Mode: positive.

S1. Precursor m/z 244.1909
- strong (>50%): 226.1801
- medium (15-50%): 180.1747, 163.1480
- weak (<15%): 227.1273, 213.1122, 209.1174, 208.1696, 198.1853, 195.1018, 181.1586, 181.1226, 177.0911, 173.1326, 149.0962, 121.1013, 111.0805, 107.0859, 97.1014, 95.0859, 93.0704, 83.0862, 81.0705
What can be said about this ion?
Likely formula C13H25NO3 ([M+H]+, ion C13H26NO3+). Likely class: Fatty Acyls. It comes off at 261 s.
Assigned peaks: 226.1801 = C13H24NO2+ | 208.1696 = C13H22NO+ | 198.1853 = C12H24NO+ | 181.1586 = C12H21O+ | 181.1226 = C11H17O2+ | 180.1747 = C12H22N+ | 173.1326 = C13H17+ | 163.1480 = C12H19+ | 149.0962 = C10H13O+ | 121.1013 = C9H13+ | 107.0859 = C8H11+ | 97.1014 = C7H13+ | 95.0859 = C7H11+ | 93.0704 = C7H9+ | 83.0862 = C6H11+ | 81.0705 = C6H9+
Chance of each structure for C13H25NO3 [M+H]+: 13-amino-13-oxotridecanoic acid, NC(=O)CCCCCCCCCCCC(=O)O (in silico): 0.21 | none of these: 0.79

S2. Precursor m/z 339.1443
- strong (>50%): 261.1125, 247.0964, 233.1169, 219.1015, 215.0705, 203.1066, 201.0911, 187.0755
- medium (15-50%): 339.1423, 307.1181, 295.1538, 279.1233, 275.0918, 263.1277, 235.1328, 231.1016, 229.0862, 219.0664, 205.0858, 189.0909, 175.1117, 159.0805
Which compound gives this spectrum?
Ion formula C17H23O7+; adduct and structure open. It comes off at 261 s.
Assigned peaks: 339.1423 = C17H23O7+ precursor | 307.1181 = C16H19O6+ | 295.1538 = C16H23O5+ | 279.1233 = C15H19O5+ | 275.0918 = C15H15O5+ | 263.1277 = C15H19O4+ | 261.1125 = C15H17O4+ | 247.0964 = C14H15O4+ | 235.1328 = C14H19O3+ | 233.1169 = C14H17O3+ | 231.1016 = C14H15O3+ | 229.0862 = C14H13O3+ | 219.1015 = C13H15O3+ | 219.0664 = C12H11O4+ | 205.0858 = C12H13O3+ | 203.1066 = C13H15O2+ | 201.0911 = C13H13O2+ | 189.0909 = C12H13O2+ | 187.0755 = C12H11O2+ | 175.1117 = C12H15O+ | 159.0805 = C11H11O+

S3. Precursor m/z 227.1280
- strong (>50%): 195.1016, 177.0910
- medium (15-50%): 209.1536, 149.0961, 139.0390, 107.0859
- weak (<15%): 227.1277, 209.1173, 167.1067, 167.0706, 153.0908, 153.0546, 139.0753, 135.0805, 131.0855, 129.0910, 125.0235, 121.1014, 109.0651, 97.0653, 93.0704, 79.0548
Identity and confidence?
Likely formula C12H18O4 ([M+H]+, ion C12H19O4+). It comes off at 261 s.
Assigned peaks: 227.1277 = C12H19O4+ precursor | 209.1173 = C12H17O3+ | 195.1016 = C11H15O3+ | 177.0910 = C11H13O2+ | 167.1067 = C10H15O2+ | 167.0706 = C9H11O3+ | 153.0908 = C9H13O2+ | 153.0546 = C8H9O3+ | 149.0961 = C10H13O+ | 139.0753 = C8H11O2+ | 139.0390 = C7H7O3+ | 135.0805 = C9H11O+ | 131.0855 = C10H11+ | 129.0910 = C7H13O2+ | 125.0235 = C6H5O3+ | 121.1014 = C9H13+ | 109.0651 = C7H9O+ | 107.0859 = C8H11+ | 97.0653 = C6H9O+ | 93.0704 = C7H9+ | 79.0548 = C6H7+

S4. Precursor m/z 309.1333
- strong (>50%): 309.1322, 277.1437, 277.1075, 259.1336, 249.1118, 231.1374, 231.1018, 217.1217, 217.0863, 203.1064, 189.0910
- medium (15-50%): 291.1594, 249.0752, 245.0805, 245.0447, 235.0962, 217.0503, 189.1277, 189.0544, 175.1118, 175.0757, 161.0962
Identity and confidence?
Ion formula C16H21O6+; adduct and structure open. It comes off at 263 s.
Assigned peaks: 309.1322 = C16H21O6+ precursor | 277.1075 = C15H17O5+ | 249.1118 = C14H17O4+ | 249.0752 = C13H13O5+ | 245.0805 = C14H13O4+ | 235.0962 = C13H15O4+ | 231.1374 = C15H19O2+ | 231.1018 = C14H15O3+ | 217.1217 = C14H17O2+ | 217.0863 = C13H13O3+ | 203.1064 = C13H15O2+ | 189.1277 = C13H17O+ | 189.0910 = C12H13O2+ | 189.0544 = C11H9O3+ | 175.1118 = C12H15O+ | 175.0757 = C11H11O2+ | 161.0962 = C11H13O+

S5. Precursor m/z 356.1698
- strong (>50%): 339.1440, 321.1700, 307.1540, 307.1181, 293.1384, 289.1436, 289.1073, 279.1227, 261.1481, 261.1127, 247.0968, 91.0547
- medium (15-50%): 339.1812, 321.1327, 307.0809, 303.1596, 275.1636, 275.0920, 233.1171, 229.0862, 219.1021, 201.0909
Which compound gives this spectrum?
Likely formula C17H22O7 ([M+NH4]+, ion C17H26NO7+). It comes off at 263 s.
Assigned peaks: 339.1440 = C17H23O7+ | 321.1327 = C17H21O6+ | 307.1181 = C16H19O6+ | 293.1384 = C16H21O5+ | 289.1073 = C16H17O5+ | 279.1227 = C15H19O5+ | 275.0920 = C15H15O5+ | 261.1481 = C16H21O3+ | 261.1127 = C15H17O4+ | 247.0968 = C14H15O4+ | 233.1171 = C14H17O3+ | 229.0862 = C14H13O3+ | 219.1021 = C13H15O3+ | 91.0547 = C7H7+

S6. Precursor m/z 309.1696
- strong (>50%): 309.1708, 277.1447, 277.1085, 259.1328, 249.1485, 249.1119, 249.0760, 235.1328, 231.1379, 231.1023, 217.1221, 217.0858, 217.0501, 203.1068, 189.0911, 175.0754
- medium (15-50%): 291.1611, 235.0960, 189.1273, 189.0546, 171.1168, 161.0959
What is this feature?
Ion formula C17H25O5+; adduct and structure open. It comes off at 264 s.
Assigned peaks: 309.1708 = C17H25O5+ precursor | 291.1611 = C17H23O4+ | 277.1447 = C16H21O4+ | 259.1328 = C16H19O3+ | 249.1485 = C15H21O3+ | 249.1119 = C14H17O4+ | 235.1328 = C14H19O3+ | 235.0960 = C13H15O4+ | 231.1379 = C15H19O2+ | 231.1023 = C14H15O3+ | 217.1221 = C14H17O2+ | 203.1068 = C13H15O2+ | 189.1273 = C13H17O+ | 189.0911 = C12H13O2+ | 175.0754 = C11H11O2+ | 171.1168 = C13H15+ | 161.0959 = C11H13O+

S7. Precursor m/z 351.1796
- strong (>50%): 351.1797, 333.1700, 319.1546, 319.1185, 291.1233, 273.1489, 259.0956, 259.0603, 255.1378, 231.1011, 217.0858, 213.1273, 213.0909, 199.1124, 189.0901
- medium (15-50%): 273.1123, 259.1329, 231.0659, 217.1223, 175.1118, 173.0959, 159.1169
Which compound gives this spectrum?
Ion formula C19H27O6+; adduct and structure open. It comes off at 264 s.
Assigned peaks: 351.1797 = C19H27O6+ precursor | 333.1700 = C19H25O5+ | 319.1546 = C18H23O5+ | 291.1233 = C16H19O5+ | 273.1489 = C17H21O3+ | 273.1123 = C16H17O4+ | 259.1329 = C16H19O3+ | 255.1378 = C17H19O2+ | 231.1011 = C14H15O3+ | 217.1223 = C14H17O2+ | 217.0858 = C13H13O3+ | 213.1273 = C15H17O+ | 199.1124 = C14H15O+ | 175.1118 = C12H15O+ | 173.0959 = C12H13O+ | 159.1169 = C12H15+

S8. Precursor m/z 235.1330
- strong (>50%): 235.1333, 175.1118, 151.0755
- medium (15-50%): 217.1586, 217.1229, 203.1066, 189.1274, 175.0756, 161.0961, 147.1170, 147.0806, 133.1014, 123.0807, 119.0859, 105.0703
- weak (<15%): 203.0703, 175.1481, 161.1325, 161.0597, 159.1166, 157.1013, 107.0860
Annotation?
Ion formula C14H19O3+; adduct and structure open. May be an in-source fragment of S2. It comes off at 265 s.
Assigned peaks: 235.1333 = C14H19O3+ precursor | 217.1229 = C14H17O2+ | 203.1066 = C13H15O2+ | 189.1274 = C13H17O+ | 175.1118 = C12H15O+ | 175.0756 = C11H11O2+ | 161.1325 = C12H17+ | 161.0961 = C11H13O+ | 161.0597 = C10H9O2+ | 159.1166 = C12H15+ | 157.1013 = C12H13+ | 151.0755 = C9H11O2+ | 147.1170 = C11H15+ | 147.0806 = C10H11O+ | 133.1014 = C10H13+ | 123.0807 = C8H11O+ | 119.0859 = C9H11+ | 107.0860 = C8H11+ | 105.0703 = C8H9+

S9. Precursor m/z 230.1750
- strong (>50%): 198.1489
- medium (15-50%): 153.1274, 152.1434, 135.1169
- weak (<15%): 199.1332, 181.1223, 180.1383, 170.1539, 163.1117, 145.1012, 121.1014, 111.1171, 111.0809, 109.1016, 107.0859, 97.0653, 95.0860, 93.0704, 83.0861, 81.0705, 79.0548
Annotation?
Likely formula C12H23NO3 ([M+H]+, ion C12H24NO3+). Likely class: Fatty Acyls. It comes off at 265 s.
Assigned peaks: 198.1489 = C11H20NO2+ | 180.1383 = C11H18NO+ | 170.1539 = C10H20NO+ | 163.1117 = C11H15O+ | 153.1274 = C10H17O+ | 152.1434 = C10H18N+ | 135.1169 = C10H15+ | 121.1014 = C9H13+ | 107.0859 = C8H11+ | 97.0653 = C6H9O+ | 95.0860 = C7H11+ | 93.0704 = C7H9+ | 81.0705 = C6H9+

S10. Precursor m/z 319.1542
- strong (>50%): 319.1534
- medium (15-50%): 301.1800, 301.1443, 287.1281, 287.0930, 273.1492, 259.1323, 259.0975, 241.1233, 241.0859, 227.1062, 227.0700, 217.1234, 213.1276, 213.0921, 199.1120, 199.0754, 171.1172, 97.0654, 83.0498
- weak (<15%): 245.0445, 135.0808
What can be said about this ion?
Ion formula C18H23O5+; adduct and structure open. Co-elutes with S7, which gives this ion as a fragment: possibly formed in the source. It comes off at 265 s.
Assigned peaks: 319.1534 = C18H23O5+ precursor | 301.1443 = C18H21O4+ | 287.1281 = C17H19O4+ | 273.1492 = C17H21O3+ | 259.1323 = C16H19O3+ | 259.0975 = C15H15O4+ | 241.1233 = C16H17O2+ | 241.0859 = C15H13O3+ | 227.1062 = C15H15O2+ | 217.1234 = C14H17O2+ | 213.1276 = C15H17O+ | 213.0921 = C14H13O2+ | 199.1120 = C14H15O+ | 199.0754 = C13H11O2+ | 171.1172 = C13H15+ | 135.0808 = C9H11O+ | 97.0654 = C6H9O+ | 83.0498 = C5H7O+

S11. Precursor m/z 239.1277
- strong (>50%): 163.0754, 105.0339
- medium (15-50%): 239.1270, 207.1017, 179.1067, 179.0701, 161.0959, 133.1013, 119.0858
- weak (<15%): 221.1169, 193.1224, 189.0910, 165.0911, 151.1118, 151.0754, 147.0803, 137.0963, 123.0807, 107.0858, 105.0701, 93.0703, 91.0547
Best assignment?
Ion formula C13H19O4+; adduct and structure open. Likely class: Benzene and substituted derivatives. It comes off at 267 s.
Assigned peaks: 239.1270 = C13H19O4+ precursor | 221.1169 = C13H17O3+ | 207.1017 = C12H15O3+ | 193.1224 = C12H17O2+ | 189.0910 = C12H13O2+ | 179.1067 = C11H15O2+ | 179.0701 = C10H11O3+ | 165.0911 = C10H13O2+ | 163.0754 = C10H11O2+ | 161.0959 = C11H13O+ | 151.1118 = C10H15O+ | 151.0754 = C9H11O2+ | 147.0803 = C10H11O+ | 137.0963 = C9H13O+ | 133.1013 = C10H13+ | 123.0807 = C8H11O+ | 119.0858 = C9H11+ | 107.0858 = C8H11+ | 105.0701 = C8H9+ | 105.0339 = C7H5O+ | 93.0703 = C7H9+ | 91.0547 = C7H7+

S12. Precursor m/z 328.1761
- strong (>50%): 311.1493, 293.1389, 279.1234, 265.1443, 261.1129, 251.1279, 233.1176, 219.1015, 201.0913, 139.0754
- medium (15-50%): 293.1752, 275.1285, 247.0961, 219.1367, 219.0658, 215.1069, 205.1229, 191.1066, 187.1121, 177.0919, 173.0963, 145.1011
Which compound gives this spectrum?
Ion formula C16H26NO6+; adduct and structure open. It comes off at 269 s.
Assigned peaks: 311.1493 = C16H23O6+ | 293.1389 = C16H21O5+ | 279.1234 = C15H19O5+ | 275.1285 = C16H19O4+ | 265.1443 = C15H21O4+ | 261.1129 = C15H17O4+ | 251.1279 = C14H19O4+ | 247.0961 = C14H15O4+ | 233.1176 = C14H17O3+ | 219.1015 = C13H15O3+ | 215.1069 = C14H15O2+ | 205.1229 = C13H17O2+ | 201.0913 = C13H13O2+ | 191.1066 = C12H15O2+ | 187.1121 = C13H15O+ | 177.0919 = C11H13O2+ | 173.0963 = C12H13O+ | 145.1011 = C11H13+ | 139.0754 = C8H11O2+

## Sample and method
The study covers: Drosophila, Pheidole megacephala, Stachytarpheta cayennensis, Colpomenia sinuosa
Acquired on: Q Exactive
Preparation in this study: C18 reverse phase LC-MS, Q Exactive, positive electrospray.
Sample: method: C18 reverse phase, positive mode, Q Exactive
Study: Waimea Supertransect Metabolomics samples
